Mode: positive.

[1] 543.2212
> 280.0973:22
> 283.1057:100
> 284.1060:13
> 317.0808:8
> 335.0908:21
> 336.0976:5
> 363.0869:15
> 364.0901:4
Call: The ion is C28H32N4NaO6+. Class: Carboxylic acids and derivatives. Elutes at 1.6 min.
Peak formulas, by exact mass: 280.0973 C17H14NO3+; 363.0869 C21H15O6+

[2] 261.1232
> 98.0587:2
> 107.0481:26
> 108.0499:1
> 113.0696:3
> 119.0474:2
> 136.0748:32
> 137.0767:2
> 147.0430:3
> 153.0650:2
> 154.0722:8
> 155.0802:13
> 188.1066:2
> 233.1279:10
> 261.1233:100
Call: [M+H]+ of cyclo(tyrosyl-prolyl) (C14H16N2O3); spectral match. O=C1C(Cc2ccc(O)cc2)N=C(O)C2CCCN12. (Organic acids and derivatives / Carboxylic acids and derivatives). Elutes at 1.4 min.
Peak formulas, by exact mass: 98.0587 C5H8NO+; 107.0481 C7H7O+ hydroxybenzyl; 113.0696 C5H9N2O+; 119.0474 C8H7O+; 136.0748 C8H10NO+ tyrosine immonium; 147.0430 C9H7O2+; 153.0650 C7H9N2O2+ (*C1N=C(O)C2CCCN2C1=O); 155.0802 C7H11N2O2+ (*C1N=C(O)C2CCCN2C1=O); 188.1066 C12H14NO+; 233.1279 C13H17N2O2+; 261.1233 C14H17N2O3+ (precursor)

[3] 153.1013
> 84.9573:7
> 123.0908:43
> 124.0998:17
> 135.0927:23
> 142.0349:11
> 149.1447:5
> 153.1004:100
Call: Tentative composition C8H13N2O+. Elutes at 1.8 min.
Peak formulas, by exact mass: 123.0908 C7H11N2+; 135.0927 C8H11N2+; 153.1004 C8H13N2O+ (precursor)

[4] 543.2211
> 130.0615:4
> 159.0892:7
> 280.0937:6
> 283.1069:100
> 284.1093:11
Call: The ion is C28H32N4NaO6+. Another ion of the same compound would help confirm this. Elutes at 1.5 min.
Peak formulas, by exact mass: 159.0892 C8H12N2Na+

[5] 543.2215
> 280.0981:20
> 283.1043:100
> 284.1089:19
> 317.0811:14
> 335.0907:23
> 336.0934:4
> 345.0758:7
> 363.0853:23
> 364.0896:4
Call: The ion is C28H32N4NaO6+. Class: Carboxylic acids and derivatives. Elutes at 1.6 min.
Peak formulas, by exact mass: 280.0981 C17H14NO3+; 317.0811 C20H13O4+

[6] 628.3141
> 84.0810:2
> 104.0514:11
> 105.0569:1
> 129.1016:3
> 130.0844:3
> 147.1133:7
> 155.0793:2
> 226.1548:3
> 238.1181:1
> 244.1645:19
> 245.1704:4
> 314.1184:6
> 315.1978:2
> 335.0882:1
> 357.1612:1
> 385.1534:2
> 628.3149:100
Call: C27H46N7O8S+; most likely C27H45N7O8S as [M+H]+. No structure assigned. Class: Polypeptides. Elutes at 1.5 min.
Ranked candidates for C27H45N7O8S [M+H]+: CSCCC(NC(=O)C(C)NC(=O)C1CCC(=O)N1)C(=O)NC(C)C(=O)N1CCCC1C(=O)NC(CCCCN)C(=O)O (in silico) (0.20); not listed (0.80)
Peak formulas, by exact mass: 84.0810 C5H10N+; 104.0514 C4H10NS+; 129.1016 C6H13N2O+; 147.1133 C6H15N2O2+; 226.1548 C11H20N3O2+; 238.1181 C11H16N3O3+; 244.1645 C11H22N3O3+; 385.1534 C16H25N4O5S+; 628.3149 C27H46N7O8S+ (precursor)

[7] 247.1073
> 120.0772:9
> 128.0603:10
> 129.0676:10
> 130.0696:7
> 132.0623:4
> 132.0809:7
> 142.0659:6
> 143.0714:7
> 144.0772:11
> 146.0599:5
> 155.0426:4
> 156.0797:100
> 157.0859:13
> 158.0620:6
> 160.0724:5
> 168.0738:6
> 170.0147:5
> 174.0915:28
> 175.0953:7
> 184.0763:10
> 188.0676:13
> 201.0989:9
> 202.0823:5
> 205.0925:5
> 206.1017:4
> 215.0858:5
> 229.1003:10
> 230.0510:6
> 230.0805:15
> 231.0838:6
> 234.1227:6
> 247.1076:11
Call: C13H15N2O3+; most likely C13H14N2O3 as [M+H]+. No structure assigned. Elutes at 1.4 min.
Ranked candidates for C13H14N2O3 [M+H]+: O=C(O)C1Cc2c([nH]c3ccccc23)C(CO)N1 (0.43); 2-amino-5-(1H-indol-3-yl)-4-oxopentanoic acid, NC(CC(=O)Cc1c[nH]c2ccccc12)C(=O)O (0.04); not listed (0.53)
Peak formulas, by exact mass: 132.0809 C9H10N+; 142.0659 C10H8N+; 143.0714 C7H11O3+; 146.0599 C9H8NO+; 156.0797 C11H10N+; 174.0915 C11H12NO+; 184.0763 C12H10NO+; 230.0805 C13H12NO3+; 247.1076 C13H15N2O3+ (precursor)

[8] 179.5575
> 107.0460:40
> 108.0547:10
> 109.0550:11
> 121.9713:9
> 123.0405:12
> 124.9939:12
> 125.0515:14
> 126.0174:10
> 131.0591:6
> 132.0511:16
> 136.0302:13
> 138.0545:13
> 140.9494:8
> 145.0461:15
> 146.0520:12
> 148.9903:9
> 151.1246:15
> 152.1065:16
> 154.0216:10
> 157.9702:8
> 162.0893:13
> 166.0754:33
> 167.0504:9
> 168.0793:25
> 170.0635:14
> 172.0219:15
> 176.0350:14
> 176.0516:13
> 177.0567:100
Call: Unknown. Elutes at 1.6 min.

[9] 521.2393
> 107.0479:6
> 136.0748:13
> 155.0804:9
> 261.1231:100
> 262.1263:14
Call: The ion is C28H33N4O6+. Class: Carboxylic acids and derivatives. Elutes at 1.4 min.
Peak formulas, by exact mass: 107.0479 C7H7O+; 136.0748 C8H10NO+; 155.0804 C7H11N2O2+; 261.1231 C14H17N2O3+

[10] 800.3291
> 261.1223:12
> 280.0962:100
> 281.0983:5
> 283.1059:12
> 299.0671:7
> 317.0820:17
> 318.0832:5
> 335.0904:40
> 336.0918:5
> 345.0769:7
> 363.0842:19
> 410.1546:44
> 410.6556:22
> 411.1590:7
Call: Unknown. Elutes at 1.6 min.

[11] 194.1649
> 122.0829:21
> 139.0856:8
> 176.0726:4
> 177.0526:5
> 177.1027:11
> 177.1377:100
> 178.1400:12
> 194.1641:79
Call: C11H20N3+; most likely C11H19N3 as [M+H]+. No structure assigned. Elutes at 1.5 min.
Peak formulas, by exact mass: 177.1377 C11H17N2+; 194.1641 C11H20N3+ (precursor)

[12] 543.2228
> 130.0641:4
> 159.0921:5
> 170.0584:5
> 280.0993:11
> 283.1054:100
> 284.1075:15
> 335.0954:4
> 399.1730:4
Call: The ion is C28H32N4NaO6+. Class: Carboxylic acids and derivatives. Elutes at 1.4 min.
Peak formulas, by exact mass: 159.0921 C10H11N2+

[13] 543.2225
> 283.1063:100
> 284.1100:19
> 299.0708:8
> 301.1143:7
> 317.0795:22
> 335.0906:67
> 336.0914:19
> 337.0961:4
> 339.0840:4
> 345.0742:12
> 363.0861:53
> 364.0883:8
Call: The ion is C28H32N4NaO6+. Class: Carboxylic acids and derivatives. Elutes at 1.6 min.
Peak formulas, by exact mass: 299.0708 C20H11O3+

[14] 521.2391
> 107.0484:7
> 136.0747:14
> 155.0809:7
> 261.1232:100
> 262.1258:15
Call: The ion is C28H33N4O6+. Class: Carboxylic acids and derivatives. Elutes at 1.4 min.
Peak formulas, by exact mass: 107.0484 C7H7O+; 136.0747 C8H10NO+; 155.0809 C7H11N2O2+; 261.1232 C14H17N2O3+

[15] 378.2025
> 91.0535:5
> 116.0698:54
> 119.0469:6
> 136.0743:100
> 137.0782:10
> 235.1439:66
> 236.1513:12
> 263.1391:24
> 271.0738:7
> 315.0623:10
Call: C19H28N3O5+; most likely C19H27N3O5 as [M+H]+. No structure assigned. Class: Carboxylic acids and derivatives. Elutes at 1.7 min.
Ranked candidates for C19H27N3O5 [M+H]+: Tyr-Val-Pro, CC(C)C(NC(=O)C(N)Cc1ccc(O)cc1)C(=O)N1CCCC1C(=O)O (0.14); Val-Tyr-Pro, CC(C)C(N)C(=O)NC(Cc1ccc(O)cc1)C(=O)N1CCCC1C(=O)O (0.07); not listed (0.79)
Peak formulas, by exact mass: 91.0535 C7H7+; 116.0698 C5H10NO2+; 136.0743 C8H10NO+; 235.1439 C13H19N2O2+; 263.1391 C14H19N2O3+

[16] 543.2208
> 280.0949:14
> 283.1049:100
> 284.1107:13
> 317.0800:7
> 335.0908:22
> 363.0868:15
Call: The ion is C28H32N4NaO6+. Class: Carboxylic acids and derivatives. Elutes at 1.6 min.

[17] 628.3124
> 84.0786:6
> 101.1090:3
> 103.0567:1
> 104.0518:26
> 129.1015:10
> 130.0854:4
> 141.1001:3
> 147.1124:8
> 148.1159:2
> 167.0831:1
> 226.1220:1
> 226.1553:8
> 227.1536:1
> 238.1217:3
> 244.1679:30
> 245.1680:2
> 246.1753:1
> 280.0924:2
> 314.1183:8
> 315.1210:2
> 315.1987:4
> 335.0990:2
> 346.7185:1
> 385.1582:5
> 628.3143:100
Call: C27H46N7O8S+; most likely C27H45N7O8S as [M+H]+. No structure assigned. Class: Polypeptides. Elutes at 1.5 min.
Ranked candidates for C27H45N7O8S [M+H]+: CSCCC(NC(=O)C(C)NC(=O)C1CCC(=O)N1)C(=O)NC(C)C(=O)N1CCCC1C(=O)NC(CCCCN)C(=O)O (in silico) (0.20); not listed (0.80)
Peak formulas, by exact mass: 103.0567 C5H11S+; 104.0518 C4H10NS+; 129.1015 C6H13N2O+; 130.0854 C6H12NO2+; 147.1124 C6H15N2O2+; 226.1553 C11H20N3O2+; 227.1536 C15H19N2+; 244.1679 C16H22NO+; 245.1680 C12H25N2OS+; 385.1582 C17H25N2O8+; 628.3143 C27H46N7O8S+ (precursor)

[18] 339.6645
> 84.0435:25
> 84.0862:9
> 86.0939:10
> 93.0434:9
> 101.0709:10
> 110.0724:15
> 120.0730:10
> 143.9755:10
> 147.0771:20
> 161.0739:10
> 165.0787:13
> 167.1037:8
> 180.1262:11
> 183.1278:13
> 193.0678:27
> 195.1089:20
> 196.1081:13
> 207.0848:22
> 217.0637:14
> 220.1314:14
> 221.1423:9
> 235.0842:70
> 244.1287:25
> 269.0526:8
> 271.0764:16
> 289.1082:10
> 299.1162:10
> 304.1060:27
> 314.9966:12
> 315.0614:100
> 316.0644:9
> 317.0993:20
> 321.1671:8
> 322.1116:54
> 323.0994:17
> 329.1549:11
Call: No annotation. Elutes at 1.7 min.

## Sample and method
Species named by the depositors: Escherichia coli
Mass spectrometer: maXis 4G
Sample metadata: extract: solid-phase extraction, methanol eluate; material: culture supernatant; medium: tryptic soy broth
Title: AMG Bloom Attack
Accession: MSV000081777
